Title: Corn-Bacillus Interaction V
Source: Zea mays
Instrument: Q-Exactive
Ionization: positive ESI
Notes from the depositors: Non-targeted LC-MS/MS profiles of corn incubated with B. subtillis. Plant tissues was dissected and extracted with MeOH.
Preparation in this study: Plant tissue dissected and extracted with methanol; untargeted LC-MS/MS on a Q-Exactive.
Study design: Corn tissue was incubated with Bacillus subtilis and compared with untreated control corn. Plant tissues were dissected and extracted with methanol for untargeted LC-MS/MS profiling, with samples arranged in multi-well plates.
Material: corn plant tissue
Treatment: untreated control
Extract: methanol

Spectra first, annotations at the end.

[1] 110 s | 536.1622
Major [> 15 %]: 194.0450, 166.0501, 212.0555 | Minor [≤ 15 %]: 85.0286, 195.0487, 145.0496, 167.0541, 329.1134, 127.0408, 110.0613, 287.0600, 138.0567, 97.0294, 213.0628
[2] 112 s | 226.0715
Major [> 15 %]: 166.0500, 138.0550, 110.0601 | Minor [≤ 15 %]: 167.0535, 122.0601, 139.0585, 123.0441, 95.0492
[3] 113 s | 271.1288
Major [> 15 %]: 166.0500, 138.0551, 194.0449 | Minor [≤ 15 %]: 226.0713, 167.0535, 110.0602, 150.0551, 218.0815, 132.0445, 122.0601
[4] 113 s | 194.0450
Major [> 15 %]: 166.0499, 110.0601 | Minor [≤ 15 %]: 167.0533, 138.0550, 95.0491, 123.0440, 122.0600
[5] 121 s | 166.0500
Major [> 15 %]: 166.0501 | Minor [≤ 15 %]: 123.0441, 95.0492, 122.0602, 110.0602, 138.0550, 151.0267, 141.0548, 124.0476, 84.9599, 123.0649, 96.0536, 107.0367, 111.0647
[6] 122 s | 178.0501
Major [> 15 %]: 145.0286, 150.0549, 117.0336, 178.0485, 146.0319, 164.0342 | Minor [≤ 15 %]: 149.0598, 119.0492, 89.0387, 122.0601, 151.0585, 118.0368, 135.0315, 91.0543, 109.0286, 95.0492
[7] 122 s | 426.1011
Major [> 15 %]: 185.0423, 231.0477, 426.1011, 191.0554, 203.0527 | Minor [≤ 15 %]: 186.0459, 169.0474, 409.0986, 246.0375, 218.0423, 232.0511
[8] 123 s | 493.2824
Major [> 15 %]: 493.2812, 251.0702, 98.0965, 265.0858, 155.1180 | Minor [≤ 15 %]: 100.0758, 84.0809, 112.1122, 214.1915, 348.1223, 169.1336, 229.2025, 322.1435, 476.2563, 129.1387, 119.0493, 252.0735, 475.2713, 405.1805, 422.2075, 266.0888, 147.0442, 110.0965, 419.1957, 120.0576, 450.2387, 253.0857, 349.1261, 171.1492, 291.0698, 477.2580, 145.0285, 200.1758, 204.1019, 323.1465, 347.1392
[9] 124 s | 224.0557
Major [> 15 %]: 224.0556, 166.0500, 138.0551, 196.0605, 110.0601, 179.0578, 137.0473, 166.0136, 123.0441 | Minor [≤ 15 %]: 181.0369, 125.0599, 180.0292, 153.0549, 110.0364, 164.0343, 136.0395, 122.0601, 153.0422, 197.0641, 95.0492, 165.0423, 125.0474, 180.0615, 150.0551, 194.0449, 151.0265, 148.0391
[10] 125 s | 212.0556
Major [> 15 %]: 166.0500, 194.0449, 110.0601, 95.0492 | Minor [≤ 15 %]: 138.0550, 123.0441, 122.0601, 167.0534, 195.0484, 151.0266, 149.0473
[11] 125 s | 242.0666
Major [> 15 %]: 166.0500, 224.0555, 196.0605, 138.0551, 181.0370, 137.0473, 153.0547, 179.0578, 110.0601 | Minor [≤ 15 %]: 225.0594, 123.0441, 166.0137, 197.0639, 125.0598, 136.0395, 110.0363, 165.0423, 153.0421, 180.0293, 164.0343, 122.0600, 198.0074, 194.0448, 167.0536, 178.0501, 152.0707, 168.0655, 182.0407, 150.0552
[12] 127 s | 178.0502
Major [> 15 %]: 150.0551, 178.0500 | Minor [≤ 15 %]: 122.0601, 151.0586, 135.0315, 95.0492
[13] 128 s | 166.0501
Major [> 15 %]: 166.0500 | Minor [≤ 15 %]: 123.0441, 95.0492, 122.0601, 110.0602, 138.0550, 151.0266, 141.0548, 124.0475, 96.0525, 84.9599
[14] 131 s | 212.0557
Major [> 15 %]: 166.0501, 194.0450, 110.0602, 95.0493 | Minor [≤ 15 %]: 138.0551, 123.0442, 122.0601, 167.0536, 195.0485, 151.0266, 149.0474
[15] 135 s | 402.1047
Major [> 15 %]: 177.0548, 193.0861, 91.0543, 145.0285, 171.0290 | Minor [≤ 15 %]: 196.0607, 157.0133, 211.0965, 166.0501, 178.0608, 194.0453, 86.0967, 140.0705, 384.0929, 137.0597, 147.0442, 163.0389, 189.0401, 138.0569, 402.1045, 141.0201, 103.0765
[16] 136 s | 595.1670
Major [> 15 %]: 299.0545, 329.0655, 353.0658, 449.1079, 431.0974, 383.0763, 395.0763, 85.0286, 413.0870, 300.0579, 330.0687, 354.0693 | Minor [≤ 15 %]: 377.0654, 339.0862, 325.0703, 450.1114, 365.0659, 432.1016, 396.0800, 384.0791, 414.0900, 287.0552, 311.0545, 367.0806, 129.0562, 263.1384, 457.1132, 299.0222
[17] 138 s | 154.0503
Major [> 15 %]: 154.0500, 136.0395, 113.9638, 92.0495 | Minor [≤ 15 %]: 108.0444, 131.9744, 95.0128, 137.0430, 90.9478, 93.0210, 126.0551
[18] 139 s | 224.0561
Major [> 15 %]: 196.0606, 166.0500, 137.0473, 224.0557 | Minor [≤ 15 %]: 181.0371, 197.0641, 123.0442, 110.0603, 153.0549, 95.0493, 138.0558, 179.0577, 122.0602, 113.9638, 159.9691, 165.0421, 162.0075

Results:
1 (536.1622): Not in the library, but it fragments like DIMBOA + O-Hex (COc1ccc2c(c1)OC(OC1OC(CO)C(O)C(O)C1O)C(=O)N2O) offset by +162.0528 = +C6H10O5. Likely C21H29NO15, observed as [M+H]+. The scaffold is a hypothesis.
Peak formulas, by exact mass: 85.0286 C4H5O2+; 166.0501 C8H8NO3+; 194.0450 C9H8NO4+; 212.0555 C9H10NO5+
2 (226.0715): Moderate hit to HDMBOA, COc1ccc2c(c1)OC(O)C(=O)N2OC; C10H11NO5 as [M+H]+. The formula is firmer than the structure.
Peak formulas, by exact mass: 110.0601 C6H8NO+; 122.0601 C7H8NO+; 138.0550 C7H8NO2+ (C3H4O3 lost); 166.0500 C8H8NO3+ (C2H4O2 lost)
3 (271.1288): Ion formula probably C12H19N2O5+.
Peak formulas, by exact mass: 110.0602 C6H8NO+; 122.0601 C7H8NO+; 132.0445 C8H6NO+; 138.0551 C7H8NO2+; 150.0551 C8H8NO2+; 166.0500 C8H8NO3+; 194.0449 C9H8NO4+ (C3H11NO lost); 218.0815 C12H12NO3+ (2 H2O + NH3 lost); 226.0713 C10H12NO5+ (C2H7N lost)
Ranked candidates for C12H15NO5 [M+NH4]+: CCOC1Oc2cc(OC)ccc2N(OC)C1=O (in silico) 11%; other 89%
4 (194.0450): The ion is C9H8NO4+. Possibly formed in the source.
Peak formulas, by exact mass: 95.0491 C6H7O+ (C3HNO3 lost); 110.0601 C6H8NO+ (C3O3 lost); 122.0600 C7H8NO+ (C2O3 lost); 123.0440 C7H7O2+ (C2HNO2 lost); 138.0550 C7H8NO2+ (C2O2 lost); 166.0499 C8H8NO3+ (CO lost)
5 (166.0500): [M+H]+ of C8H7NO3. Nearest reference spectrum Coixol, COc1ccc2[nH]c(=O)oc2c1; the fit is partial, so an isomer is as likely. Co-elutes with 9, which gives this ion as a fragment: possibly formed in the source.
Peak formulas, by exact mass: 95.0492 C6H7O+ (C2HNO2 lost); 110.0602 C6H8NO+ (C2O2 lost); 122.0602 C7H8NO+ (CO2 lost); 123.0441 C7H7O2+ (HNCO lost); 138.0550 C7H8NO2+ (CO lost); 151.0267 C7H5NO3+•; 166.0501 precursor
6 (178.0501): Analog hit: IsoFerulic acid | COc1ccc(C=CC(=O)O)cc1O | [M+H-H2O]+ | delta +0.9952 | +N -CH. Ion formula C9H8NO3+. Treat the relationship as a lead only.
Peak formulas, by exact mass: 89.0387 C7H5+ (C2H3NO3 lost); 117.0336 C8H5O+ (CH3NO2 lost); 119.0492 C8H7O+ (CHNO2 lost); 122.0601 C7H8NO+ (C2O2 lost); 150.0549 C8H8NO2+ (CO lost); 164.0342 C8H6NO3+ (CH2 lost); 178.0485 precursor
7 (426.1011): Ion C16H21NNaO11+, likely [M+Na]+ of C16H21NO11; structure open.
Peak formulas, by exact mass: 169.0474 C6H10NaO4+; 185.0423 C6H10NaO5+; 191.0554 C7H11O6+; 203.0527 C6H12NaO6+; 218.0423 C9H9NNaO4+; 231.0477 C7H12NaO7+; 246.0375 C10H9NNaO5+; 426.1011 precursor
Ranked candidates for C16H21NO11 [M+Na]+: COc1ccc2c(c1OC)OC(OC1OC(CO)C(O)C(O)C1O)C(=O)N2O 46%; COc1ccc2c(c1)OC(O)(C1(O)C(O)OC(CO)C(O)C1O)C(=O)N2OC 5%; COc1cc2c(cc1OC)N(O)C(=O)C(OC1OC(CO)C(O)C(O)C1O)O2 (in silico) 4%; COc1c(CO)ccc2c1OC(OC1OC(CO)C(O)C(O)C1O)C(=O)N2O 4%; other 41%
8 (493.2824): Ion C28H37N4O4+, likely [M+H]+ of C28H36N4O4; structure open.
Peak formulas, by exact mass: 84.0809 C5H10N+; 98.0965 C6H12N+; 100.0758 C5H10NO+; 110.0965 C7H12N+; 112.1122 C7H14N+; 119.0493 C8H7O+; 120.0576 C8H8O+•; 129.1387 C7H17N2+; 145.0285 C9H5O2+; 147.0442 C9H7O2+; 155.1180 C8H15N2O+; 169.1336 C9H17N2O+; 171.1492 C9H19N2O+; 200.1758 C10H22N3O+; 204.1019 C12H14NO2+; 214.1915 C11H24N3O+; 229.2025 C11H25N4O+; 251.0702 C16H11O3+; 253.0857 C16H13O3+; 265.0858 C17H13O3+; 322.1435 C20H20NO3+; 347.1392 C21H19N2O3+; 348.1223 C21H18NO4+; 405.1805 C24H25N2O4+ (C4H12N2 lost); 419.1957 C25H27N2O4+ (C3H10N2 lost); 422.2075 C24H28N3O4+ (C4H9N lost); 450.2387 C26H32N3O4+ (C2H5N lost); 475.2713 C28H35N4O3+ (H2O lost); 476.2563 C28H34N3O4+ (NH3 lost); 493.2812 precursor
Ranked candidates for C28H36N4O4 [M+H]+: O=C1C2c3cc(ccc3OC2c2ccc(O)cc2)C2CC(O)=NCCCN1CCCCNCCCN2 28%; O=C1CC2NCCCNCCCCN(CCCN1)C(=O)C=Cc1ccc(O)c(c1)Oc1ccc2cc1 17%; O=C1CC2NCCCCNCCCN(CCCN1)C(=O)C1c3cc2ccc3OC1c1ccc(O)cc1 5%; O=C1CC2NCCCNCCCCN(CCCN1)C(=O)C1c3c(cccc32)OC1c1ccc(O)cc1 4%; other 46%
9 (224.0557): The ion is C10H10NO5+.
Peak formulas, by exact mass: 95.0492 C6H7O+; 110.0364 C6H6O2+•; 110.0601 C6H8NO+; 122.0601 C7H8NO+; 123.0441 C7H7O2+; 125.0599 C7H9O2+ (C3HNO3 lost); 136.0395 C7H6NO2+ (C3H4O3 lost); 137.0473 C7H7NO2+•; 138.0551 C7H8NO2+ (C3H2O3 lost); 148.0391 C8H6NO2+ (C2H4O3 lost); 150.0551 C8H8NO2+ (C2H2O3 lost); 153.0549 C8H9O3+ (C2HNO2 lost); 164.0343 C8H6NO3+ (C2H4O2 lost); 166.0136 C7H4NO4+ (C3H6O lost); 166.0500 C8H8NO3+ (C2H2O2 lost); 179.0578 C9H9NO3+•; 180.0292 C8H6NO4+ (C2H4O lost); 181.0369 C8H7NO4+•; 194.0449 C9H8NO4+ (CH2O lost); 196.0605 C9H10NO4+ (CO lost); 224.0556 precursor
10 (212.0556): The ion is C9H10NO5+.
Peak formulas, by exact mass: 95.0492 C6H7O+; 110.0601 C6H8NO+; 122.0601 C7H8NO+ (C2H2O4 lost); 123.0441 C7H7O2+ (C2H3NO3 lost); 138.0550 C7H8NO2+ (C2H2O3 lost); 166.0500 C8H8NO3+ (CH2O2 lost); 194.0449 C9H8NO4+ (H2O lost)
11 (242.0666): The ion is C10H12NO6+.
Peak formulas, by exact mass: 110.0601 C6H8NO+; 122.0600 C7H8NO+; 123.0441 C7H7O2+; 125.0598 C7H9O2+; 136.0395 C7H6NO2+; 137.0473 C7H7NO2+•; 138.0551 C7H8NO2+; 150.0552 C8H8NO2+ (C2H4O4 lost); 152.0707 C8H10NO2+ (C2H2O4 lost); 153.0547 C8H9O3+ (C2H3NO3 lost); 164.0343 C8H6NO3+ (C2H6O3 lost); 166.0137 C7H4NO4+ (C3H8O2 lost); 166.0500 C8H8NO3+ (C2H4O3 lost); 168.0655 C8H10NO3+ (C2H2O3 lost); 178.0501 C9H8NO3+ (CH2O2 + H2O lost); 179.0578 C9H9NO3+•; 180.0293 C8H6NO4+ (C2H6O2 lost); 181.0370 C8H7NO4+•; 194.0448 C9H8NO4+ (CH4O2 lost); 196.0605 C9H10NO4+ (CH2O2 lost); 224.0555 C10H10NO5+ (H2O lost)
12 (178.0502): The ion is C9H8NO3+.
Peak formulas, by exact mass: 95.0492 C6H7O+ (C3HNO2 lost); 122.0601 C7H8NO+ (C2O2 lost); 150.0551 C8H8NO2+ (CO lost); 178.0500 precursor
13 (166.0501): Tentative: Coixol (C8H7NO3, [M+H]+), c1(OC)ccc2[nH]c(=O)oc2c1, or a close isomer. Possibly an in-source product of 10.
Peak formulas, by exact mass: 95.0492 C6H7O+ (C2HNO2 lost); 110.0602 C6H8NO+ (C2O2 lost); 122.0601 C7H8NO+ (CO2 lost); 123.0441 C7H7O2+ (HNCO lost); 138.0550 C7H8NO2+ (CO lost); 151.0266 C7H5NO3+•; 166.0500 precursor
14 (212.0557): The ion is C9H10NO5+.
Peak formulas, by exact mass: 95.0493 C6H7O+; 110.0602 C6H8NO+; 122.0601 C7H8NO+ (C2H2O4 lost); 123.0442 C7H7O2+ (C2H3NO3 lost); 138.0551 C7H8NO2+ (C2H2O3 lost); 166.0501 C8H8NO3+ (CH2O2 lost); 194.0450 C9H8NO4+ (H2O lost)
15 (402.1047): The ion is C16H20NO11+.
Peak formulas, by exact mass: 86.0967 C5H12N+; 91.0543 C7H7+; 103.0765 C5H11O2+; 137.0597 C8H9O2+; 140.0705 C7H10NO2+; 145.0285 C9H5O2+; 147.0442 C9H7O2+; 157.0133 C6H5O5+; 163.0389 C9H7O3+; 166.0501 C8H8NO3+; 171.0290 C7H7O5+; 177.0548 C10H9O3+; 189.0401 C7H9O6+; 193.0861 C11H13O3+; 194.0453 C9H8NO4+; 196.0607 C9H10NO4+; 211.0965 C11H15O4+; 384.0929 C16H18NO10+ (H2O lost); 402.1045 precursor
16 (595.1670): The ion is C27H31O15+.
Peak formulas, by exact mass: 85.0286 C4H5O2+; 287.0552 C15H11O6+; 299.0545 C16H11O6+; 311.0545 C17H11O6+; 325.0703 C18H13O6+; 329.0655 C17H13O7+; 339.0862 C19H15O6+; 353.0658 C19H13O7+; 367.0806 C20H15O7+; 383.0763 C20H15O8+; 413.0870 C21H17O9+; 431.0974 C21H19O10+; 449.1079 C21H21O11+; 457.1132 C23H21O10+
17 (154.0503): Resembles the [M+H]+ spectrum of 2,5-dihydroxybenzoic acid (O=C(O)c1cc(O)ccc1O, m/z 155.0339); the precursor differs by +HN -O. Ion C7H8NO3+, neutral C7H7NO3. Suggests O replaced by NH (such as acid to amide). Treat the relationship as a lead only.
Peak formulas, by exact mass: 108.0444 C6H6NO+ (CH2O2 lost); 126.0551 C6H8NO2+ (CO lost); 136.0395 C7H6NO2+ (H2O lost); 154.0500 precursor
18 (224.0561): The ion is C10H10NO5+.
Peak formulas, by exact mass: 95.0493 C6H7O+; 110.0603 C6H8NO+; 122.0602 C7H8NO+; 123.0442 C7H7O2+; 137.0473 C7H7NO2+•; 138.0558 C7H8NO2+ (C3H2O3 lost); 153.0549 C8H9O3+ (C2HNO2 lost); 166.0500 C8H8NO3+ (C2H2O2 lost); 181.0371 C8H7NO4+•; 196.0606 C9H10NO4+ (CO lost); 224.0557 precursor
Ranked candidates: 6,7-dimethoxy-4H-1,4-benzoxazine-2,3-dione, COc1cc2[nH]c(=O)c(=O)oc2cc1OC as [M+H]+ 7%; 2,4-Dihydroxy-7,8-dimethoxy-2H-1,4-benzoxazin-3(4H)-one, COc1ccc2c(c1OC)OC(O)C(=O)N2O as [M+H-H2O]+ 6%; other 87%
